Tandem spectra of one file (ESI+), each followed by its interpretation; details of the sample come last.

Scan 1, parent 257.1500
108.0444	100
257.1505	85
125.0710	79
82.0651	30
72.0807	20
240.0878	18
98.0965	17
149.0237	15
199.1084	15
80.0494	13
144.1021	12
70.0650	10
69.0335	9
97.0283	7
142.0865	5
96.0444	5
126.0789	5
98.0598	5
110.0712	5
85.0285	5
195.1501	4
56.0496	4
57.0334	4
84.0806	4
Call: Tentative composition C12H21N2O4+. tR 1.2 min.
Peaks: 56.0496 = C3H6N+ | 69.0335 = C4H5O+ | 70.0650 = C4H8N+ | 72.0807 = C4H10N+ | 80.0494 = C5H6N+ | 82.0651 = C5H8N+ | 85.0285 = C4H5O2+ | 96.0444 = C5H6NO+ | 97.0283 = C5H5O2+ | 98.0598 = C5H8NO+ | 98.0965 = C6H12N+ | 108.0444 = C6H6NO+ | 125.0710 = C6H9N2O+ | 142.0865 = C7H12NO2+ | 144.1021 = C7H14NO2+ | 195.1501 = C11H19N2O+ | 199.1084 = C9H15N2O3+ | 257.1505 = C12H21N2O4+ precursor

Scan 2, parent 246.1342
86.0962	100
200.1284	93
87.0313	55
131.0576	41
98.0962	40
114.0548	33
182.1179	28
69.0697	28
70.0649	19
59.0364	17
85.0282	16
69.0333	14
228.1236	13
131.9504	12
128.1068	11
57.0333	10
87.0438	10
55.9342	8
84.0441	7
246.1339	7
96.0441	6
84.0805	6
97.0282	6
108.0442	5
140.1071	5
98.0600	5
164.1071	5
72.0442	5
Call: Ion formula C11H20NO5+; adduct and structure open. tR 1.3 min.
Possible structures for C11H19NO5 [M+H]+ (probability): CC(C)CC(C(=O)O)N1CC(O)CC1C(=O)O: 0.11 | something else: 0.89
Peaks: 57.0333 = C3H5O+ | 69.0333 = C4H5O+ | 69.0697 = C5H9+ | 70.0649 = C4H8N+ | 72.0442 = C3H6NO+ | 84.0441 = C4H6NO+ | 84.0805 = C5H10N+ | 85.0282 = C4H5O2+ | 86.0962 = C5H12N+ | 87.0438 = C4H7O2+ | 96.0441 = C5H6NO+ | 97.0282 = C5H5O2+ | 98.0600 = C5H8NO+ | 98.0962 = C6H12N+ | 108.0442 = C6H6NO+ | 114.0548 = C5H8NO2+ | 128.1068 = C7H14NO+ | 140.1071 = C8H14NO+ | 164.1071 = C10H14NO+ | 182.1179 = C10H16NO2+ | 200.1284 = C10H18NO3+ | 228.1236 = C11H18NO4+ | 246.1339 = C11H20NO5+ precursor

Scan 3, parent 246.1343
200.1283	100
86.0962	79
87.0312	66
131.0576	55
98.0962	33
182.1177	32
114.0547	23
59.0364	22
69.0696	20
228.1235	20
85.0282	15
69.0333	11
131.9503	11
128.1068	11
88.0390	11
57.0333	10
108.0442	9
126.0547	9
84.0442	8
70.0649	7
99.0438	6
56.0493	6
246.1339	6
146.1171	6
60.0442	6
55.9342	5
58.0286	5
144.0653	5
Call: Ion formula C11H20NO5+; adduct and structure open. Likely class: Carboxylic acids and derivatives. tR 1.4 min.
Peaks: 56.0493 = C3H6N+ | 57.0333 = C3H5O+ | 58.0286 = C2H4NO+ | 60.0442 = C2H6NO+ | 69.0333 = C4H5O+ | 69.0696 = C5H9+ | 70.0649 = C4H8N+ | 84.0442 = C4H6NO+ | 85.0282 = C4H5O2+ | 86.0962 = C5H12N+ | 88.0390 = C3H6NO2+ | 98.0962 = C6H12N+ | 99.0438 = C5H7O2+ | 108.0442 = C6H6NO+ | 114.0547 = C5H8NO2+ | 126.0547 = C6H8NO2+ | 128.1068 = C7H14NO+ | 144.0653 = C6H10NO3+ | 146.1171 = C7H16NO2+ | 182.1177 = C10H16NO2+ | 200.1283 = C10H18NO3+ | 228.1235 = C11H18NO4+ | 246.1339 = C11H20NO5+ precursor

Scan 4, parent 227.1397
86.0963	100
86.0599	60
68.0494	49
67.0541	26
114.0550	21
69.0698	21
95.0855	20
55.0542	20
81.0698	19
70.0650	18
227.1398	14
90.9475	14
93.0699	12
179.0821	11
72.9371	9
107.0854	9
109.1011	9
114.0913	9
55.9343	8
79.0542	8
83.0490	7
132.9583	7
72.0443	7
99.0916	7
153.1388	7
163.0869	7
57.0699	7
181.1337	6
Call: Likely formula C11H18N2O3 ([M+H]+, ion C11H19N2O3+). Likely class: Carboxylic acids and derivatives. tR 1.4 min.
Possible structures for C11H18N2O3 [M+H]+ (probability): cyclo(L-Leu-L-4-Hyp), CC(C)CC1NC(=O)C2CC(O)CN2C1=O: 0.07 | CC(C)CC1NC(=O)C2C(O)CCN2C1=O: 0.06 | CCC(C)C1NC(=O)C2CC(O)CN2C1=O: 0.05 | CCC(C)C1NC(=O)C2C(O)CCN2C1=O: 0.05 | something else: 0.77
Peaks: 55.0542 = C4H7+ | 57.0699 = C4H9+ | 67.0541 = C5H7+ | 68.0494 = C4H6N+ | 69.0698 = C5H9+ | 70.0650 = C4H8N+ | 72.0443 = C3H6NO+ | 79.0542 = C6H7+ | 81.0698 = C6H9+ | 83.0490 = C5H7O+ | 86.0599 = C4H8NO+ | 86.0963 = C5H12N+ | 93.0699 = C7H9+ | 95.0855 = C7H11+ | 99.0916 = C5H11N2+ | 107.0854 = C8H11+ | 109.1011 = C8H13+ | 114.0550 = C5H8NO2+ | 114.0913 = C6H12NO+ | 153.1388 = C9H17N2+ | 163.0869 = C9H11N2O+ | 179.0821 = C9H11N2O2+ | 181.1337 = C10H17N2O+ | 227.1398 = C11H19N2O3+ precursor

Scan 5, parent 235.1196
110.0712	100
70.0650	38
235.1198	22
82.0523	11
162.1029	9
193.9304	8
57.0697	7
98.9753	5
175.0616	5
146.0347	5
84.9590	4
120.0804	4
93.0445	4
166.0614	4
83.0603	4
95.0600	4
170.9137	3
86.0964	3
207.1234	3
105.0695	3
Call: C11H14N4O2, [M+H]+: Cyclo(his-pro) or an isomer (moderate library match). O=C1NC(Cc2cnc[nH]2)C(=O)N2CCCC12. Class: Organic acids and derivatives / Carboxylic acids and derivatives. tR 1.4 min.
Peaks: 70.0650 = C4H8N+ | 83.0603 = C4H7N2+ | 93.0445 = C5H5N2+ | 95.0600 = C5H7N2+ | 110.0712 = C5H8N3+ | 162.1029 = C9H12N3+ | 166.0614 = C7H8N3O2+ | 207.1234 = C10H15N4O+ | 235.1198 = C11H15N4O2+ precursor

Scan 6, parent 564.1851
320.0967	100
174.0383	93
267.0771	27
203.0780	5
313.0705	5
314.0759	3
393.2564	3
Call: Unassigned. tR 1.4 min.

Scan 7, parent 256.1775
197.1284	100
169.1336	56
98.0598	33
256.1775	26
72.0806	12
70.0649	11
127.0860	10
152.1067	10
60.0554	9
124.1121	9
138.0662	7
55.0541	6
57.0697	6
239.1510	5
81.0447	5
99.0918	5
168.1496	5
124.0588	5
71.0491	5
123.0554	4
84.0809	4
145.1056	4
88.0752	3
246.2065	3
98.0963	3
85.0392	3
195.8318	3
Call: Likely formula C11H21N5O2 ([M+H]+, ion C11H22N5O2+). Likely class: Carboxylic acids and derivatives. tR 1.5 min.
Possible structures for C11H21N5O2 [M+H]+ (probability): CC(C)C1NC(=O)C(CCCNC(=N)N)NC1=O (in silico): 0.20 | something else: 0.80
Peaks: 55.0541 = C4H7+ | 57.0697 = C4H9+ | 70.0649 = C4H8N+ | 71.0491 = C4H7O+ | 72.0806 = C4H10N+ | 81.0447 = C4H5N2+ | 98.0598 = C5H8NO+ | 99.0918 = C5H11N2+ | 123.0554 = C6H7N2O+ | 124.1121 = C8H14N+ | 127.0860 = C6H11N2O+ | 138.0662 = C6H8N3O+ | 152.1067 = C9H14NO+ | 168.1496 = C9H18N3+ | 169.1336 = C9H17N2O+ | 197.1284 = C10H17N2O2+ | 239.1510 = C11H19N4O2+ | 256.1775 = C11H22N5O2+ precursor

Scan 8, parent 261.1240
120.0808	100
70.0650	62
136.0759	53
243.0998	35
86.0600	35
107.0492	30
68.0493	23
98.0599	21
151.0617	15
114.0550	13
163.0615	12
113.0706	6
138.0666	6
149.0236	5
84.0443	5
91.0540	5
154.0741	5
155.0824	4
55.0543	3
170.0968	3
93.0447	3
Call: Likely formula C14H16N2O3 ([M+H]+, ion C14H17N2O3+). Likely class: Carboxylic acids and derivatives. tR 1.5 min.
Possible structures for C14H16N2O3 [M+H]+ (probability): cyclo(Phe-4-Hyp), O=C1C(Cc2ccccc2)N=C(O)C2CC(O)CN12: 0.30 | cyclo(tyrosyl-prolyl), O=C1NC(Cc2ccc(O)cc2)C(=O)N2CCCC12: 0.27 | cyclo(-L-Phe-D-6-Hyp), O=C1C(Cc2ccccc2)N=C(O)C2(O)CCCN12: 0.09 | O=C1NC(Cc2ccccc2)C(=O)N2CCC(O)C12: 0.03 | something else: 0.31
Peaks: 68.0493 = C4H6N+ | 70.0650 = C4H8N+ | 84.0443 = C4H6NO+ | 86.0600 = C4H8NO+ | 91.0540 = C7H7+ | 98.0599 = C5H8NO+ | 107.0492 = C7H7O+ | 113.0706 = C5H9N2O+ | 114.0550 = C5H8NO2+ | 120.0808 = C8H10N+ | 136.0759 = C8H10NO+ | 149.0236 = C8H5O3+ | 155.0824 = C7H11N2O2+

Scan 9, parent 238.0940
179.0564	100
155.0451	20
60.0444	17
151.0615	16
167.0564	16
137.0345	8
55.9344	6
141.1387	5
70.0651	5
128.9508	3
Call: Likely formula C9H11N5O3 ([M+H]+, ion C9H12N5O3+). tR 1.5 min.
Peaks: 60.0444 = C2H6NO+ | 70.0651 = C4H8N+ | 137.0345 = C6H5N2O2+ | 151.0615 = C6H7N4O+ | 155.0451 = C6H7N2O3+ | 167.0564 = C6H7N4O2+ | 179.0564 = C7H7N4O2+

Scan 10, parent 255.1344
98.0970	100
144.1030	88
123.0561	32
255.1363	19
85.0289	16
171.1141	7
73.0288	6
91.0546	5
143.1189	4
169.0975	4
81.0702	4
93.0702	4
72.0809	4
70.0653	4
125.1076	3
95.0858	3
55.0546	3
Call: Ion formula C12H19N2O4+; adduct and structure open. Likely class: Carboxylic acids and derivatives. tR 1.6 min.
Peaks: 73.0288 = C3H5O2+ | 85.0289 = C4H5O2+ | 91.0546 = C7H7+ | 98.0970 = C6H12N+ | 123.0561 = C6H7N2O+ | 143.1189 = C7H15N2O+ | 169.0975 = C8H13N2O2+ | 255.1363 = C12H19N2O4+ precursor

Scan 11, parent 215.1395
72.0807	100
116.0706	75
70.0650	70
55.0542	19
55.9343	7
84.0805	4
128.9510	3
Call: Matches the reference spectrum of Valylproline. Formula C10H18N2O3, ion [M+H]+, structure CC(C)C(N)C(=O)N1CCCC1C(=O)O. (Carboxylic acids and derivatives). tR 1.6 min.
Peaks: 55.0542 = C4H7+ | 70.0650 = C4H8N+ pyrrolinium (proline/pyrrolidine immonium) | 72.0807 = C4H10N+ valine immonium | 84.0805 = C5H10N+ | 116.0706 = C5H10NO2+ from *N1CCCC1C(=O)O

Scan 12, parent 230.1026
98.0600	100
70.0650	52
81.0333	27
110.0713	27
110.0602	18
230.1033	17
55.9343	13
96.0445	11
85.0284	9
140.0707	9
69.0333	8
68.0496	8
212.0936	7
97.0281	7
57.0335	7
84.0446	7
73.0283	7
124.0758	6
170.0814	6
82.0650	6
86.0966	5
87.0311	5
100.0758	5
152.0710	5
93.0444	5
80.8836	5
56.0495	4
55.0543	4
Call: Tentative composition C10H16NO5+. tR 1.6 min.
Peaks: 56.0495 = C3H6N+ | 57.0335 = C3H5O+ | 68.0496 = C4H6N+ | 69.0333 = C4H5O+ | 70.0650 = C4H8N+ | 73.0283 = C3H5O2+ | 81.0333 = C5H5O+ | 82.0650 = C5H8N+ | 84.0446 = C4H6NO+ | 85.0284 = C4H5O2+ | 86.0966 = C5H12N+ | 96.0445 = C5H6NO+ | 97.0281 = C5H5O2+ | 98.0600 = C5H8NO+ | 100.0758 = C5H10NO+ | 110.0602 = C6H8NO+ | 124.0758 = C7H10NO+ | 140.0707 = C7H10NO2+ | 152.0710 = C8H10NO2+ | 170.0814 = C8H12NO3+ | 230.1033 = C10H16NO5+ precursor

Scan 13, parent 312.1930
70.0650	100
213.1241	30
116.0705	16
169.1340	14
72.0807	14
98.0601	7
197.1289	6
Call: Neutral formula C15H25N3O4 ([M+H]+); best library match Val-pro-pro, SMILES CC(C)C(N)C(=O)N1CCCC1C(=O)N1CCCC1C(=O)O. Compound class: Polypeptides. tR 1.6 min.
Peaks: 70.0650 = C4H8N+ pyrrolinium (proline/pyrrolidine immonium) | 72.0807 = C4H10N+ valine immonium | 116.0705 = C5H10NO2+ from *N1CCCC1C(=O)O | 169.1340 = C9H17N2O+ from *C1CCCN1C(=O)C(N)C(C)C | 197.1289 = C10H17N2O2+ from *C(=O)C1CCCN1C(=O)C(N)C(C)C | 213.1241 = C10H17N2O3+ from *N1CCCC1C(=O)N1CCCC1C(=O)O

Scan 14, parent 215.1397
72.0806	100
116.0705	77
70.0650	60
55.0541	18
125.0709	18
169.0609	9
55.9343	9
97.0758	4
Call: [M+H]+, C10H18N2O3, CC(C)C(N)C(=O)N1CCCC1C(=O)O, Valylproline [level 2]. Compound class: Carboxylic acids and derivatives. tR 1.7 min.
Peaks: 55.0541 = C4H7+ | 70.0650 = C4H8N+ pyrrolinium (proline/pyrrolidine immonium) | 72.0806 = C4H10N+ valine immonium | 116.0705 = C5H10NO2+ from *N1CCCC1C(=O)O | 125.0709 = C6H9N2O+

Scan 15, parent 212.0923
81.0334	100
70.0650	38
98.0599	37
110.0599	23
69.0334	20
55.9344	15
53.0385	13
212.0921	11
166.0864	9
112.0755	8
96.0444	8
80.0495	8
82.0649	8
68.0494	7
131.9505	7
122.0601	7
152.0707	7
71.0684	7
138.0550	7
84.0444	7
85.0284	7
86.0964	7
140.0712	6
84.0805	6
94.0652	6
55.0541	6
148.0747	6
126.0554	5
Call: Ion formula C10H14NO4+; adduct and structure open. tR 1.7 min.
Peaks: 53.0385 = C4H5+ | 55.0541 = C4H7+ | 68.0494 = C4H6N+ | 69.0334 = C4H5O+ | 70.0650 = C4H8N+ | 80.0495 = C5H6N+ | 81.0334 = C5H5O+ | 82.0649 = C5H8N+ | 84.0444 = C4H6NO+ | 84.0805 = C5H10N+ | 85.0284 = C4H5O2+ | 94.0652 = C6H8N+ | 96.0444 = C5H6NO+ | 98.0599 = C5H8NO+ | 110.0599 = C6H8NO+ | 112.0755 = C6H10NO+ | 122.0601 = C7H8NO+ | 126.0554 = C6H8NO2+ | 138.0550 = C7H8NO2+ | 140.0712 = C7H10NO2+ | 152.0707 = C8H10NO2+ | 166.0864 = C9H12NO2+ | 212.0921 = C10H14NO4+ precursor

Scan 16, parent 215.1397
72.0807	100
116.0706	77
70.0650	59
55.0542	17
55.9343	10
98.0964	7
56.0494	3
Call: Level 2: Valylproline | C10H18N2O3 | [M+H]+ | CC(C)C(N)C(=O)N1CCCC1C(=O)O. Compound class: Organic acids and derivatives / Carboxylic acids and derivatives. tR 1.7 min.
Peaks: 55.0542 = C4H7+ | 70.0650 = C4H8N+ pyrrolinium (proline/pyrrolidine immonium) | 72.0807 = C4H10N+ valine immonium | 116.0706 = C5H10NO2+ from *N1CCCC1C(=O)O

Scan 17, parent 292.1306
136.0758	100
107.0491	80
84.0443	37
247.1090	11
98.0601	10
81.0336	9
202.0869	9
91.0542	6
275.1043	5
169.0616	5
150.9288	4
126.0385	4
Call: Ion formula C14H18N3O4+; adduct and structure open. Likely class: Carboxylic acids and derivatives. tR 1.8 min.
Possible structures for C14H17N3O4 [M+H]+ (probability): NC(=O)CCC1NC(=O)C(Cc2ccc(O)cc2)NC1=O (in silico): 0.12 | something else: 0.88
Peaks: 81.0336 = C5H5O+ | 84.0443 = C4H6NO+ | 91.0542 = C7H7+ | 98.0601 = C5H8NO+ | 107.0491 = C7H7O+ | 136.0758 = C8H10NO+ | 169.0616 = C7H9N2O3+ | 202.0869 = C12H12NO2+ | 247.1090 = C13H15N2O3+

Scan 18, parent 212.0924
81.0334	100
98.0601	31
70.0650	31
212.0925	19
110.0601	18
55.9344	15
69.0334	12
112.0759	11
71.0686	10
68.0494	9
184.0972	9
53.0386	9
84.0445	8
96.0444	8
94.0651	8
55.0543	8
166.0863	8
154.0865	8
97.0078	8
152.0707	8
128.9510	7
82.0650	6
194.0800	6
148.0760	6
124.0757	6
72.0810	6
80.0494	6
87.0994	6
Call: Ion formula C10H14NO4+; adduct and structure open. tR 1.8 min.
Peaks: 53.0386 = C4H5+ | 55.0543 = C4H7+ | 68.0494 = C4H6N+ | 69.0334 = C4H5O+ | 70.0650 = C4H8N+ | 72.0810 = C4H10N+ | 80.0494 = C5H6N+ | 81.0334 = C5H5O+ | 82.0650 = C5H8N+ | 84.0445 = C4H6NO+ | 94.0651 = C6H8N+ | 96.0444 = C5H6NO+ | 98.0601 = C5H8NO+ | 110.0601 = C6H8NO+ | 112.0759 = C6H10NO+ | 124.0757 = C7H10NO+ | 148.0760 = C9H10NO+ | 152.0707 = C8H10NO2+ | 154.0865 = C8H12NO2+ | 166.0863 = C9H12NO2+ | 184.0972 = C9H14NO3+ | 212.0925 = C10H14NO4+ precursor

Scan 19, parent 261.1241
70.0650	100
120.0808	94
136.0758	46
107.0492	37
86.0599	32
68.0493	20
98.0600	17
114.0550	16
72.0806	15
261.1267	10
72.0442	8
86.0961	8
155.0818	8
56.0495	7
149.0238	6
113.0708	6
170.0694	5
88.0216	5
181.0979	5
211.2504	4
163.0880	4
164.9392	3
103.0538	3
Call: Likely formula C14H16N2O3 ([M+H]+, ion C14H17N2O3+). Likely class: Carboxylic acids and derivatives. tR 1.8 min.
Possible structures for C14H16N2O3 [M+H]+ (probability): cyclo(Phe-4-Hyp), O=C1C(Cc2ccccc2)N=C(O)C2CC(O)CN12: 0.30 | cyclo(tyrosyl-prolyl), O=C1NC(Cc2ccc(O)cc2)C(=O)N2CCCC12: 0.27 | cyclo(-L-Phe-D-6-Hyp), O=C1C(Cc2ccccc2)N=C(O)C2(O)CCCN12: 0.09 | O=C1NC(Cc2ccccc2)C(=O)N2CCC(O)C12: 0.03 | something else: 0.31
Peaks: 56.0495 = C3H6N+ | 68.0493 = C4H6N+ | 70.0650 = C4H8N+ | 72.0442 = C3H6NO+ | 72.0806 = C4H10N+ | 86.0599 = C4H8NO+ | 86.0961 = C5H12N+ | 98.0600 = C5H8NO+ | 107.0492 = C7H7O+ | 113.0708 = C5H9N2O+ | 114.0550 = C5H8NO2+ | 120.0808 = C8H10N+ | 136.0758 = C8H10NO+ | 149.0238 = C8H5O3+ | 155.0818 = C7H11N2O2+ | 181.0979 = C9H13N2O2+

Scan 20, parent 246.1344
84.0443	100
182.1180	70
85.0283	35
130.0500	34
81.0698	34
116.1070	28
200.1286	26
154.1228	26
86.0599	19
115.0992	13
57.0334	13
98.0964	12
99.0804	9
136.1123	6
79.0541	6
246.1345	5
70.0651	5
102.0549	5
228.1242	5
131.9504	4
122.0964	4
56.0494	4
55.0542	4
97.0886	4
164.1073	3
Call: Likely formula C11H19NO5 ([M+H]+, ion C11H20NO5+). Likely class: Carboxylic acids and derivatives. tR 1.8 min.
Peaks: 55.0542 = C4H7+ | 56.0494 = C3H6N+ | 57.0334 = C3H5O+ | 70.0651 = C4H8N+ | 79.0541 = C6H7+ | 81.0698 = C6H9+ | 84.0443 = C4H6NO+ | 85.0283 = C4H5O2+ | 86.0599 = C4H8NO+ | 98.0964 = C6H12N+ | 99.0804 = C6H11O+ | 102.0549 = C4H8NO2+ | 116.1070 = C6H14NO+ | 122.0964 = C8H12N+ | 130.0500 = C5H8NO3+ | 136.1123 = C9H14N+ | 154.1228 = C9H16NO+ | 182.1180 = C10H16NO2+ | 200.1286 = C10H18NO3+ | 228.1242 = C11H18NO4+ | 246.1345 = C11H20NO5+ precursor

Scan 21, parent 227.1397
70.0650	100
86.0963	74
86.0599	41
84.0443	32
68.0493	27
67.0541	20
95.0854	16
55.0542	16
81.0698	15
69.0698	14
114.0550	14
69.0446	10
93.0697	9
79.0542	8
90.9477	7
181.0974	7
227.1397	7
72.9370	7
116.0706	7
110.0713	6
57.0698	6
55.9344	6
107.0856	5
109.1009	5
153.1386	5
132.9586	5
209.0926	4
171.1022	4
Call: Likely formula C11H18N2O3 ([M+H]+, ion C11H19N2O3+). Likely class: Carboxylic acids and derivatives. tR 1.9 min.
Possible structures for C11H18N2O3 [M+H]+ (probability): CC(C)CC1NC(=O)C2C(O)CCN2C1=O: 0.07 | cyclo(2-Hydroxy-Pro-Leu), CC(C)CC1NC(=O)C2(O)CCCN2C1=O: 0.07 | something else: 0.86
Peaks: 55.0542 = C4H7+ | 57.0698 = C4H9+ | 67.0541 = C5H7+ | 68.0493 = C4H6N+ | 69.0446 = C3H5N2+ | 69.0698 = C5H9+ | 70.0650 = C4H8N+ | 79.0542 = C6H7+ | 81.0698 = C6H9+ | 84.0443 = C4H6NO+ | 86.0599 = C4H8NO+ | 86.0963 = C5H12N+ | 93.0697 = C7H9+ | 95.0854 = C7H11+ | 107.0856 = C8H11+ | 109.1009 = C8H13+ | 114.0550 = C5H8NO2+ | 116.0706 = C5H10NO2+ | 153.1386 = C9H17N2+ | 171.1022 = C9H15O3+ | 181.0974 = C9H13N2O2+ | 227.1397 = C11H19N2O3+ precursor

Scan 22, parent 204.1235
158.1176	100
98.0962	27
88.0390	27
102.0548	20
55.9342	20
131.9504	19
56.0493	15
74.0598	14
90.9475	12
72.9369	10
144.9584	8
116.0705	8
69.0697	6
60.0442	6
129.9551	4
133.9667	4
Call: Ion formula C9H18NO4+; adduct and structure open. Likely class: Carboxylic acids and derivatives. tR 1.9 min.
Peaks: 56.0493 = C3H6N+ | 60.0442 = C2H6NO+ | 69.0697 = C5H9+ | 74.0598 = C3H8NO+ | 88.0390 = C3H6NO2+ | 98.0962 = C6H12N+ | 102.0548 = C4H8NO2+ | 116.0705 = C5H10NO2+ | 158.1176 = C8H16NO2+

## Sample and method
Organism or sample type: Burkholderia
Acquired on: Orbitrap ID-X
Run details: extract: butanol; method: Orbitrap ID-X LC-MS/MS; medium: M20
Data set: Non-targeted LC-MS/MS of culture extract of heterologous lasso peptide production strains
